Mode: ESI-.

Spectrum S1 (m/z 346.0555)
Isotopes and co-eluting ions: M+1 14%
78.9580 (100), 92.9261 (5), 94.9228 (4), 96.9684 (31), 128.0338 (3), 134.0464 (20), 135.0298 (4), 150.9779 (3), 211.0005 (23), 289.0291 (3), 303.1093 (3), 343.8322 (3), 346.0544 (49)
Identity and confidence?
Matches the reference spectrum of adenosine 5'-monophosphate. Formula C10H14N5O7P, ion [M-H]-, structure Nc1ncnc2c1ncn2C1OC(COP(=O)(O)O)C(O)C1O. Could also be 3'-AMP (Nc1ncnc2c1ncn2C1OC(CO)C(OP(=O)(O)O)C1O). Observed at 48 s. CE 40.
Peak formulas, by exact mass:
  346.0544 = precursor
  134.0464 = C5H4N5-
  96.9684 = H2O4P-
  78.9580 = O3P-

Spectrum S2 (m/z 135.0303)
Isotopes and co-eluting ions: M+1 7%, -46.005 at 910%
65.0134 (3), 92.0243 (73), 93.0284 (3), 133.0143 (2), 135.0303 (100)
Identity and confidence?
The ion is C5H3N4O-. Observed at 47 s. CE 40.
Peak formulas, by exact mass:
  135.0303 = precursor
  92.0243 = C4H2N3- loss of HNCO
  65.0134 = C3HN2- loss of C2H2N2O

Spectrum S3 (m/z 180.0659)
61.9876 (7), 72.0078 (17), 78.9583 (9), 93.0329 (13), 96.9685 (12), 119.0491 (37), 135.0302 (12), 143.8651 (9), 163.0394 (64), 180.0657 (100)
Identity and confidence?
The ion is C9H10NO3-. Likely class: Carboxylic acids and derivatives. Observed at 48 s. CE 40.
Peak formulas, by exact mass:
  180.0657 = precursor
  163.0394 = C9H7O3- loss of NH3
  119.0491 = C8H7O- loss of CH3NO2
  72.0078 = C2H2NO2-

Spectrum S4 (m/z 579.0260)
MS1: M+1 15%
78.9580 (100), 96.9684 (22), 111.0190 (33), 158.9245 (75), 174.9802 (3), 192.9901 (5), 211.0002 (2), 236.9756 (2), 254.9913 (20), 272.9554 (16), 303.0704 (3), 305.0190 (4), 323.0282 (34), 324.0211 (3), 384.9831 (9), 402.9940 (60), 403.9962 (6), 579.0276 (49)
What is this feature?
Neutral formula C15H22N2O18P2 ([M-H]-); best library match Uridine 5'-diphosphoglucuronic acid, SMILES O=C(O)C1OC(OP(=O)(O)OP(=O)(O)OCC2OC(n3ccc(O)nc3=O)C(O)C2O)C(O)C(O)C1O. Regioisomers cannot be ruled out by MS2. Observed at 47 s. CE 40.
Peak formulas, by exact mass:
  579.0276 = precursor
  323.0282 = C7H17O10P2-
  305.0190 = C14H10O6P-
  211.0002 = C5H8O7P-
  192.9901 = C5H6O6P-
  111.0190 = C4H3N2O2-
  96.9684 = H2O4P-
  78.9580 = O3P-

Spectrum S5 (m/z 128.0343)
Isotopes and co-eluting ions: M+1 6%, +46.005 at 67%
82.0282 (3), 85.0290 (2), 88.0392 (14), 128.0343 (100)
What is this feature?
The ion is C5H6NO3-. Observed at 49 s. CE 40.
Peak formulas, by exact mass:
  128.0343 = precursor
  85.0290 = C4H5O2- loss of HNCO

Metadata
Source: Homo sapiens
MS platform: Thermo Q Exactive HF-X Orbitrap
Study design: Untargeted metabolomics of ferroptosis-resistant gastric cancer cells (SNU-668, Erastin-resistant) with ESRP1 knocked down by shRNA versus non-targeting control shRNA. The study asks how loss of ESRP1 changes cell metabolism.
Run details: material: gastric cancer cells; method: negative ion mode; genotype: non-targeting control shRNA; strain: SNU-668 Erastin-resistant; treatment: Control
Dataset: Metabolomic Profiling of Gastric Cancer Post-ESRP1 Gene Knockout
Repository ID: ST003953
